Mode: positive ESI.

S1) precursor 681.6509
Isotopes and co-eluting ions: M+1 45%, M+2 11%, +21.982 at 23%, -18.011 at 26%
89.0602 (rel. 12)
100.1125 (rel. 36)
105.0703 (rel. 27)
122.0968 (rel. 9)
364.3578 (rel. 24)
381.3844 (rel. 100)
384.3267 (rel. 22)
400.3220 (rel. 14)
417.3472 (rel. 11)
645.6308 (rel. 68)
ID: C42H85N2O4+; most likely C42H84N2O4 as [M+H]+. No structure assigned. Likely class: Fatty Acyls. Estimated probability 0.97. Eluted at 330 s.
Peak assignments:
  645.6308: C42H81N2O2+ (loss of 2 H2O)
  381.3844: C24H49N2O+
  364.3578: C24H46NO+
  122.0968: C8H12N+
  105.0703: C8H9+
  100.1125: C6H14N+
Structure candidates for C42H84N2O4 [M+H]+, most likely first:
  CCCCCCC(O)CCCCCCCCCCC(=O)NCCCCCCNC(=O)CCCCCCCCCCC(O)CCCCCC (30%)
  other (70%)

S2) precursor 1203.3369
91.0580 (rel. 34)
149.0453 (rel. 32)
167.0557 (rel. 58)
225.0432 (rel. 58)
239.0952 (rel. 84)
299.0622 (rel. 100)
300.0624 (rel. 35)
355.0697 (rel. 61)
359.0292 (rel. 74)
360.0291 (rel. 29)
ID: No annotation. Eluted at 333 s.

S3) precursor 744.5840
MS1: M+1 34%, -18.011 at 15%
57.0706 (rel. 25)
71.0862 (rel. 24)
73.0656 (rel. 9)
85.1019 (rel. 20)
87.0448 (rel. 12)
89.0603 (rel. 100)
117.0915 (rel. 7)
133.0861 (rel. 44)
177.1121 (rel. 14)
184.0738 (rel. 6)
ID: C38H82NO12+; most likely C38H78O12 as [M+NH4]+. No structure assigned. Likely class: Organooxygen compounds. Estimated probability 0.96. Eluted at 333 s.
Peak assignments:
  177.1121: C8H17O4+
  133.0861: C6H13O3+
  117.0915: C6H13O2+
  89.0603: C4H9O2+
  87.0448: C4H7O2+
  85.1019: C6H13+
  73.0656: C4H9O+
  71.0862: C5H11+
  57.0706: C4H9+
Structure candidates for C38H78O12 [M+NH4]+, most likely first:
  CCCCCCCCCCCCCCCCOCCOCCOCCOCCOCCOCCOCCOCCOCCOCCOCCO (44%)
  other (56%)

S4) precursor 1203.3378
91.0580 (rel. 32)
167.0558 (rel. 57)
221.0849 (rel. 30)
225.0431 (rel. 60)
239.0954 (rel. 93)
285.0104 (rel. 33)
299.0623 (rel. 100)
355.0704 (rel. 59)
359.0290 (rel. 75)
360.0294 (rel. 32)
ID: Not annotated. Eluted at 345 s.

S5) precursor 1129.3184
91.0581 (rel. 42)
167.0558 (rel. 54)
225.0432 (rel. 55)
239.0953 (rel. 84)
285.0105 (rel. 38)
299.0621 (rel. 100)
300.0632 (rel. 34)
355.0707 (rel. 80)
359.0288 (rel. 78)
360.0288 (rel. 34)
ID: No annotation. Eluted at 350 s.

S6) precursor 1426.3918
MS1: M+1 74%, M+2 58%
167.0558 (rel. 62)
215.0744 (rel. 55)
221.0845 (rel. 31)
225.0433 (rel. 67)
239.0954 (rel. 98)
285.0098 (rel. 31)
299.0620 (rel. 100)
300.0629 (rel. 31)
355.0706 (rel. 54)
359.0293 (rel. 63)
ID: Unassigned. Eluted at 368 s.

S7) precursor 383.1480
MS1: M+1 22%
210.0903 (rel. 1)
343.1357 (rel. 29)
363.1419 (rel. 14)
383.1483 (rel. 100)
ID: Unassigned. Eluted at 370 s.

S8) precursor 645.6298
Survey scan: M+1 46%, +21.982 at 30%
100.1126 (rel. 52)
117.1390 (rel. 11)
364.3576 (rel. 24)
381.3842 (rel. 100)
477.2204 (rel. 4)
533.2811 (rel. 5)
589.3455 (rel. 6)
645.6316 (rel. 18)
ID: C42H81N2O2+; most likely C42H80N2O2 as [M+H]+. No structure assigned. Estimated probability 0.97. Eluted at 370 s.
Peak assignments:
  645.6316: precursor
  381.3842: C24H49N2O+
  364.3576: C24H46NO+
  117.1390: C6H17N2+
  100.1126: C6H14N+
Structure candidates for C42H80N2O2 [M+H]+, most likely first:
  N-[6-[[(Z)-octadec-9-enoyl]amino]hexyl]octadec-9-enamide, CCCCCCCCC=CCCCCCCCC(=O)NCCCCCCNC(=O)CCCCCCCC=CCCCCCCCC (58%)
  other (42%)

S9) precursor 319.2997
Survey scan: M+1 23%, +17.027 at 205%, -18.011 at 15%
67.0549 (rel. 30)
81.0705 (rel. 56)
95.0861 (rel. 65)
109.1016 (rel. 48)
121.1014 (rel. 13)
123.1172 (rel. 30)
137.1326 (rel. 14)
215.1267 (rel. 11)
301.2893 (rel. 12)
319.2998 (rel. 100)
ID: Composition C22H39O+; not identified further. Estimated probability 1.00. Eluted at 372 s.
Peak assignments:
  319.2998: precursor
  301.2893: C22H37+ (loss of H2O)
  137.1326: C10H17+ (loss of C12H22O)
  123.1172: C9H15+ (loss of C13H24O)
  121.1014: C9H13+ (loss of C13H26O)
  109.1016: C8H13+
  95.0861: C7H11+
  81.0705: C6H9+
  67.0549: C5H7+

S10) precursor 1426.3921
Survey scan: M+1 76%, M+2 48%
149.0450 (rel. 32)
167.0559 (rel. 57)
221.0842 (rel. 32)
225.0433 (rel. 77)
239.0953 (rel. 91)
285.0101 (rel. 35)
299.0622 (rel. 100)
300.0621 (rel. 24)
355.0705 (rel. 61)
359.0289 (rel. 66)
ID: Unassigned. Eluted at 379 s.

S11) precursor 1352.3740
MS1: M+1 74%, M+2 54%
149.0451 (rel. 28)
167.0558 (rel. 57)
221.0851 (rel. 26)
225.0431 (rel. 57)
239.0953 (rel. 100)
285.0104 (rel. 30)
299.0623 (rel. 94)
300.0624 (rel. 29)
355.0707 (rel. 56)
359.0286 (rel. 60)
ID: No annotation. Eluted at 381 s.

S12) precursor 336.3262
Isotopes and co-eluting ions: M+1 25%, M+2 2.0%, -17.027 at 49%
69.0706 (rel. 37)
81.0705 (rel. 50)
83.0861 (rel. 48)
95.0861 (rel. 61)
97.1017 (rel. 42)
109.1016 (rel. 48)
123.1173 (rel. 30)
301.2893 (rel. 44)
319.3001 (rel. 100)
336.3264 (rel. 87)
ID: C22H42NO+; most likely C22H41NO as [M+H]+. No structure assigned. Estimated probability 0.93. Eluted at 382 s.
Peak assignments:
  336.3264: precursor
  319.3001: C22H39O+ (loss of NH3)
  301.2893: C22H37+ (loss of H2O + NH3)
  123.1173: C9H15+
  109.1016: C8H13+
  97.1017: C7H13+
  95.0861: C7H11+
  83.0861: C6H11+
  81.0705: C6H9+
  69.0706: C5H9+

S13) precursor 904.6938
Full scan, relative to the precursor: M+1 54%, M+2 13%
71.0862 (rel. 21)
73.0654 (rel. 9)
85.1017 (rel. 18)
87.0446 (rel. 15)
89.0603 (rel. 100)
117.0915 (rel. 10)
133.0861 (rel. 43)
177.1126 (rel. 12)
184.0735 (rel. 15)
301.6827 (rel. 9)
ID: C46H98NO15+; most likely C46H94O15 as [M+NH4]+. No structure assigned. Likely class: Organooxygen compounds. Estimated probability 0.94. Eluted at 392 s.
Peak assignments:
  184.0735: C9H12O4+•
  177.1126: C8H17O4+
  133.0861: C6H13O3+
  117.0915: C6H13O2+
  89.0603: C4H9O2+
  87.0446: C4H7O2+
  85.1017: C6H13+
  73.0654: C4H9O+
  71.0862: C5H11+
Structure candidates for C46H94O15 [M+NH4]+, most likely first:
  CCCCCCCCCCCCCCCCCCOCCOCCOCCOCCOCCOCCOCCOCCOCCOCCOCCOCCOCCOCCO (49%)
  other (51%)

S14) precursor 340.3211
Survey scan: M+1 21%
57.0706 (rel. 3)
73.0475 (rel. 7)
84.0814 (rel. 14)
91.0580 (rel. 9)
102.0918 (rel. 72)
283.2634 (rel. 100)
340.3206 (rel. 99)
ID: Composition C21H42NO2+; not identified further. May be an in-source fragment. Estimated probability 0.97. Eluted at 394 s.
Peak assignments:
  340.3206: precursor
  283.2634: C18H35O2+ (loss of C3H7N)
  102.0918: C5H12NO+
  84.0814: C5H10N+

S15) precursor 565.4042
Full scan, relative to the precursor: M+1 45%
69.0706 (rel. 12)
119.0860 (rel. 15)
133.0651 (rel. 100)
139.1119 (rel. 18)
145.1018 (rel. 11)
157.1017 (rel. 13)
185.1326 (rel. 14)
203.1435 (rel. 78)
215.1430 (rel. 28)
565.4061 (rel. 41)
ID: Neutral formula C40H52O2 ([M+H]+); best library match Canthaxanthin (Euglenanone), SMILES CC(C=CC=C(C)C=CC1=C(C)C(=O)CCC1(C)C)=CC=CC=C(C)C=CC=C(C)C=CC1=C(C)C(=O)CCC1(C)C. Eluted at 395 s.
Peak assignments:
  565.4061: precursor
  203.1435: C14H19O+
  185.1326: C14H17+
  157.1017: C12H13+
  145.1018: C11H13+
  139.1119: C9H15O+
  133.0651: C9H9O+
  119.0860: C9H11+
  69.0706: C5H9+

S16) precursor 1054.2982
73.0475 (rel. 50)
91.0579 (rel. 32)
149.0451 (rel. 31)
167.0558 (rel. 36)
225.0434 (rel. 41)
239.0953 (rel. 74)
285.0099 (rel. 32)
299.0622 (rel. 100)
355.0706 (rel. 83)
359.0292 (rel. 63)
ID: No annotation. Eluted at 395 s.

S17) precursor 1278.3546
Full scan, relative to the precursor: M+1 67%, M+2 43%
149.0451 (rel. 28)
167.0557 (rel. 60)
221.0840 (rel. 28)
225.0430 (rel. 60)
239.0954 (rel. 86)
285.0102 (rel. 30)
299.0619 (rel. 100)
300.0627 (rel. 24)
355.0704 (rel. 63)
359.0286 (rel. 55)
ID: Unassigned. Eluted at 395 s.

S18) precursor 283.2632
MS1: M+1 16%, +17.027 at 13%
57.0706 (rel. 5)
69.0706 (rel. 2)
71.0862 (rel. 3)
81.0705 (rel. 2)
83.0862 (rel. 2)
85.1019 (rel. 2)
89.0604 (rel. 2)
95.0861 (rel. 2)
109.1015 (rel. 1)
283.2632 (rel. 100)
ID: Composition C18H35O2+; not identified further. Estimated probability 1.00. Co-elutes with S14, which gives this ion as a fragment: possibly formed in the source. Eluted at 396 s.
Peak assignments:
  283.2632: precursor
  109.1015: C8H13+ (loss of C10H22O2)
  95.0861: C7H11+ (loss of C11H24O2)
  85.1019: C6H13+ (loss of C12H22O2)
  83.0862: C6H11+
  81.0705: C6H9+
  71.0862: C5H11+
  69.0706: C5H9+
  57.0706: C4H9+

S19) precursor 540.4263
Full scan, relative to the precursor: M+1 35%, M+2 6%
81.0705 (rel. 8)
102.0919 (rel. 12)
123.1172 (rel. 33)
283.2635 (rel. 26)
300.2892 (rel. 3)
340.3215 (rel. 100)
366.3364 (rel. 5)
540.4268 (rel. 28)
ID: Composition C31H58NO6+; not identified further. Likely class: Fatty Acyls. Estimated probability 0.99. Eluted at 402 s.
Peak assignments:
  540.4268: precursor
  340.3215: C21H42NO2+
  283.2635: C18H35O2+
  123.1172: C9H15+
  102.0919: C5H12NO+
  81.0705: C6H9+

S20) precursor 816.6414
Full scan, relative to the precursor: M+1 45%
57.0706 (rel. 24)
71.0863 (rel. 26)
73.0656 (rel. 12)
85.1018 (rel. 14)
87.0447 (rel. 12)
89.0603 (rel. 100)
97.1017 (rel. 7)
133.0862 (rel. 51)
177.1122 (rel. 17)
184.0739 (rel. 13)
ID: C42H90NO13+; most likely C42H86O13 as [M+NH4]+. No structure assigned. Estimated probability 0.97. Eluted at 403 s.
Peak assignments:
  184.0739: C9H12O4+•
  177.1122: C8H17O4+
  133.0862: C6H13O3+
  97.1017: C7H13+
  89.0603: C4H9O2+
  87.0447: C4H7O2+
  85.1018: C6H13+
  73.0656: C4H9O+
  71.0863: C5H11+
  57.0706: C4H9+
Structure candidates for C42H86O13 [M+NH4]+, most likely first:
  CCCCCCCCCCCCCCCCCCOCCOCCOCCOCCOCCOCCOCCOCCOCCOCCOCCOCCO (49%)
  other (51%)

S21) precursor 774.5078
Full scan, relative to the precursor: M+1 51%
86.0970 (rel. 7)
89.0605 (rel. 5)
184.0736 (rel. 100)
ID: Level 3: PC 36:8 | C44H72NO8P | [M+H]+. Eluted at 409 s.
Peak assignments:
  184.0736: C5H15NO4P+
  86.0970: C5H12N+

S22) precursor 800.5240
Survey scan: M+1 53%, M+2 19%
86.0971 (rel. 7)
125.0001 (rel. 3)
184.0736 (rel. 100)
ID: Lipid: PC 38:9 (C46H74NO8P, [M+H]+). Eluted at 428 s.
Peak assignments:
  184.0736: C5H15NO4P+
  86.0971: C5H12N+

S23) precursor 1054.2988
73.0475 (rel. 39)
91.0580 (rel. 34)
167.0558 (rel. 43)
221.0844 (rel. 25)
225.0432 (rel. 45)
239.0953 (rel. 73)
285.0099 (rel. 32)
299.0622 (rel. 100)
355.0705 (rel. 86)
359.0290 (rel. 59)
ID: No annotation. Eluted at 430 s.

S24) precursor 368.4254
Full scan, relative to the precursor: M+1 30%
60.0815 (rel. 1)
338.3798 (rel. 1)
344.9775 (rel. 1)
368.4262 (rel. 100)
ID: Composition C25H54N+; not identified further. Likely class: Organonitrogen compounds. Estimated probability 0.97. Eluted at 431 s.
Peak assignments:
  368.4262: precursor
  338.3798: C23H48N+ (loss of C2H6)
  60.0815: C3H10N+
Structure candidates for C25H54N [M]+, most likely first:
  docosyl(trimethyl)azanium, CCCCCCCCCCCCCCCCCCCCCC[N+](C)(C)C (16%)
  docosan-3-yl(trimethyl)azanium, CCCCCCCCCCCCCCCCCCCC(CC)[N+](C)(C)C (4%)
  docosan-6-yl(trimethyl)azanium, CCCCCCCCCCCCCCCCC(CCCCC)[N+](C)(C)C (4%)
  docosan-5-yl(trimethyl)azanium, CCCCCCCCCCCCCCCCCC(CCCC)[N+](C)(C)C (3%)
  docosan-4-yl(trimethyl)azanium, CCCCCCCCCCCCCCCCCCC(CCC)[N+](C)(C)C (3%)
  other (70%)

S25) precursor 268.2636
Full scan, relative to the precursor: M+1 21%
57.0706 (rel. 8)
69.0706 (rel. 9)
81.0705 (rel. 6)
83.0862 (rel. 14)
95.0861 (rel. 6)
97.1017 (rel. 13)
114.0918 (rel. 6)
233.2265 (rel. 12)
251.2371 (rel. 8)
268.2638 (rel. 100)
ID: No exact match. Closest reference: FA 18:1 amide ([M+H]+ 282.2791), shifted by -14.0157 (-CH2). Ion C17H34NO+, neutral C17H33NO. Probably one CH2 fewer (demethylated form or lower homolog); the site is not known. Eluted at 438 s.
Peak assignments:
  268.2638: precursor
  251.2371: C17H31O+ (loss of NH3)
  233.2265: C17H29+ (loss of H2O + NH3)
  114.0918: C6H12NO+ (loss of C11H22)
  97.1017: C7H13+ (loss of C10H21NO)
  95.0861: C7H11+ (loss of C10H23NO)
  83.0862: C6H11+ (loss of C11H23NO)
  81.0705: C6H9+ (loss of C11H25NO)
  69.0706: C5H9+ (loss of C12H25NO)
  57.0706: C4H9+

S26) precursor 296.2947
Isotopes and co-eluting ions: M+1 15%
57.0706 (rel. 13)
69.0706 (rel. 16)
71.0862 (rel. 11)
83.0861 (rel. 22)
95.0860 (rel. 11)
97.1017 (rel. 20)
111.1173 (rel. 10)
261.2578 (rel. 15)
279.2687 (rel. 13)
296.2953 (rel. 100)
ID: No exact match. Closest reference: FA 22:1 amide ([M+H]+ 338.3417), shifted by -42.0470 (-C3H6). That gives C19H37NO ([M+H]+). Reads as C3H6 fewer (shorter chain). Eluted at 440 s.
Peak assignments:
  296.2953: precursor
  279.2687: C19H35O+ (loss of NH3)
  261.2578: C19H33+ (loss of H2O + NH3)
  111.1173: C8H15+ (loss of C11H23NO)
  97.1017: C7H13+ (loss of C12H25NO)
  95.0860: C7H11+
  83.0861: C6H11+
  71.0862: C5H11+
  69.0706: C5H9+
  57.0706: C4H9+

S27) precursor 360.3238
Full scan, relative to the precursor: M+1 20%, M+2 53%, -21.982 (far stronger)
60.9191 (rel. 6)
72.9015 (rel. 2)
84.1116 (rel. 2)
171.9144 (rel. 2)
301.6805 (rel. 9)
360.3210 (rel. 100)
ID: Unassigned. Eluted at 440 s.

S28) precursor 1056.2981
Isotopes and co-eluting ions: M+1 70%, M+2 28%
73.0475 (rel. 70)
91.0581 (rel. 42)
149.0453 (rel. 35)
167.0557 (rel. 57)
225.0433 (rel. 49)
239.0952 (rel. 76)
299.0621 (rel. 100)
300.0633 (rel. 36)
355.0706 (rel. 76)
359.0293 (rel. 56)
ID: Not annotated. Eluted at 441 s.

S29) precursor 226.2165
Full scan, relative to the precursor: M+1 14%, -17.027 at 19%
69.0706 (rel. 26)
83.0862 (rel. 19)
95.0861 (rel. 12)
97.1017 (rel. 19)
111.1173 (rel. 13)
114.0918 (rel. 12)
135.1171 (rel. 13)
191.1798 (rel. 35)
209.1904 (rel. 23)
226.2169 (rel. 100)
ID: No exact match. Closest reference: FA 18:1 amide ([M+H]+ 282.2791), shifted by -56.0626 (-C4H8). That gives C14H27NO ([M+H]+). Probably C4H8 fewer (shorter chain); the site is not known. Eluted at 441 s.
Peak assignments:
  226.2169: precursor
  209.1904: C14H25O+ (loss of NH3)
  191.1798: C14H23+ (loss of H2O + NH3)
  114.0918: C6H12NO+ (loss of C8H16)
  111.1173: C8H15+ (loss of C6H13NO)
  97.1017: C7H13+ (loss of C7H15NO)
  95.0861: C7H11+ (loss of C7H17NO)
  83.0862: C6H11+ (loss of C8H17NO)
  69.0706: C5H9+ (loss of C9H19NO)

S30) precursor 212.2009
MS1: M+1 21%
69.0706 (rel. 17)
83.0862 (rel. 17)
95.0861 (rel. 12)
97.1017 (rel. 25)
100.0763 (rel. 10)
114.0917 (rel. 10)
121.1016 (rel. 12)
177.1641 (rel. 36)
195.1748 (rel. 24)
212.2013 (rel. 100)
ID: Composition C13H26NO+; not identified further. Estimated probability 1.00. Eluted at 441 s.
Peak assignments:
  212.2013: precursor
  195.1748: C13H23O+ (loss of NH3)
  177.1641: C13H21+ (loss of H2O + NH3)
  114.0917: C6H12NO+ (loss of C7H14)
  100.0763: C5H10NO+ (loss of C8H16)
  97.1017: C7H13+ (loss of C6H13NO)
  95.0861: C7H11+ (loss of C6H15NO)
  83.0862: C6H11+ (loss of C7H15NO)
  69.0706: C5H9+ (loss of C8H17NO)

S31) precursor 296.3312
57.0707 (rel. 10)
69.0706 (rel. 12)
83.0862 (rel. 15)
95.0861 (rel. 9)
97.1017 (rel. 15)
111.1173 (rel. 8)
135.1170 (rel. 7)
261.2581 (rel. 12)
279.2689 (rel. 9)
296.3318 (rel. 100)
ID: Composition C20H42N+; not identified further. Estimated probability 0.99. Eluted at 445 s.
Peak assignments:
  296.3318: precursor
  111.1173: C8H15+ (loss of C12H27N)
  97.1017: C7H13+ (loss of C13H29N)
  95.0861: C7H11+
  83.0862: C6H11+
  69.0706: C5H9+
  57.0707: C4H9+

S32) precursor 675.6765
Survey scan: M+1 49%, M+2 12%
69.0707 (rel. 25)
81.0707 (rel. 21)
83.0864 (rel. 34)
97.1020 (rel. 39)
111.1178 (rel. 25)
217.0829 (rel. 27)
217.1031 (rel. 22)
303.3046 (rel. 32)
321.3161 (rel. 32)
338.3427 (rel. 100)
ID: Composition C44H87N2O2+; not identified further. Estimated probability 0.99. Eluted at 448 s.
Peak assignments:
  338.3427: C22H44NO+
  321.3161: C22H41O+
  111.1178: C8H15+
  97.1020: C7H13+
  83.0864: C6H11+
  81.0707: C6H9+
  69.0707: C5H9+

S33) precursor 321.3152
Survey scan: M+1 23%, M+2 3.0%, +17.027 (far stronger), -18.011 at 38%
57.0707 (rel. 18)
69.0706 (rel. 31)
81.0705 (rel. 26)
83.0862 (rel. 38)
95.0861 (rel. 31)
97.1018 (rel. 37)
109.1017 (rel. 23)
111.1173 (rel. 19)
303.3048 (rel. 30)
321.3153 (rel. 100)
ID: Composition C22H41O+; not identified further. Likely class: Fatty Acyls. May be an in-source fragment. Estimated probability 1.00. Eluted at 448 s.
Peak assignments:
  321.3153: precursor
  303.3048: C22H39+ (loss of H2O)
  111.1173: C8H15+
  109.1017: C8H13+
  97.1018: C7H13+
  95.0861: C7H11+
  83.0862: C6H11+
  81.0705: C6H9+
  69.0706: C5H9+
  57.0707: C4H9+

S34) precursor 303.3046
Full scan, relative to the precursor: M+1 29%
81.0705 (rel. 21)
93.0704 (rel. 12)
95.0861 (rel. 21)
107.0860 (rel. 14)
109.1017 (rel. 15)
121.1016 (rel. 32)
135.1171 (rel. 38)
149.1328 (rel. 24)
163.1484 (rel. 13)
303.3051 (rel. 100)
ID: Composition C22H39+; not identified further. Estimated probability 1.00. Eluted at 449 s.
Peak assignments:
  303.3051: precursor
  163.1484: C12H19+ (loss of C10H20)
  149.1328: C11H17+ (loss of C11H22)
  135.1171: C10H15+ (loss of C12H24)
  121.1016: C9H13+ (loss of C13H26)
  109.1017: C8H13+ (loss of C14H26)
  107.0860: C8H11+ (loss of C14H28)
  95.0861: C7H11+
  93.0704: C7H9+
  81.0705: C6H9+

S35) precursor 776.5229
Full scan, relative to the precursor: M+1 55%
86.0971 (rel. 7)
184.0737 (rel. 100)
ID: C44H75NO8P+; most likely C44H74NO8P as [M+H]+. No structure assigned. Likely class: Glycerophospholipids. Estimated probability 0.98. Eluted at 449 s.
Peak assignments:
  184.0737: C5H15NO4P+
  86.0971: C5H12N+

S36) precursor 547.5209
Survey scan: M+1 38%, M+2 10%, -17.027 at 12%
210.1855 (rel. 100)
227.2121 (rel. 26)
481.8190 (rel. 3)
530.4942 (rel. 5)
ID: The ion is best explained as C35H67N2O2+. Eluted at 457 s.
Peak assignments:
  530.4942: C35H64NO2+ (loss of NH3)
  227.2121: C13H27N2O+
  210.1855: C13H24NO+

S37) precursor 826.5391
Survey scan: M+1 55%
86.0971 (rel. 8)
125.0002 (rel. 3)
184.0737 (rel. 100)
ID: Lipid PC 40:10 (C48H76NO8P, [M+H]+); chains and positions are not fixed. Estimated probability 0.99. Eluted at 462 s.
Peak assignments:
  184.0737: C5H15NO4P+
  86.0971: C5H12N+

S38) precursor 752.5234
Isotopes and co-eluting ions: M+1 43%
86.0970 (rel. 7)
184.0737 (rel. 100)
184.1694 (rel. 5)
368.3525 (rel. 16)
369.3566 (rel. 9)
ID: phosphatidylcholine; PC 34:5; C42H74NO8P; [M+H]+. Only the total of carbons and double bonds is known. Eluted at 470 s.
Peak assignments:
  368.3525: C23H46NO2+
  184.1694: C11H22NO+
  184.0737: C5H15NO4P+
  86.0970: C5H12N+

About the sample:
Organism or sample type: Danio rerio
Instrument: Thermo Q Exactive HF-X Orbitrap
Preparation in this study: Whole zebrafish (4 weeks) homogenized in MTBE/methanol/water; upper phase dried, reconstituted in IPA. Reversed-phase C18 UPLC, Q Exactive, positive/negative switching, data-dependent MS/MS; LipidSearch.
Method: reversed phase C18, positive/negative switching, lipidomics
Genotype: tango2 mutant
Time: 4 weeks
Material: muscle
Sample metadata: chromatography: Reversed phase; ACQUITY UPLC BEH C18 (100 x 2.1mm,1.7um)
Study: Lipidomics of Tango2 Deficient and Wildtype Zebrafish Muscle Tissue
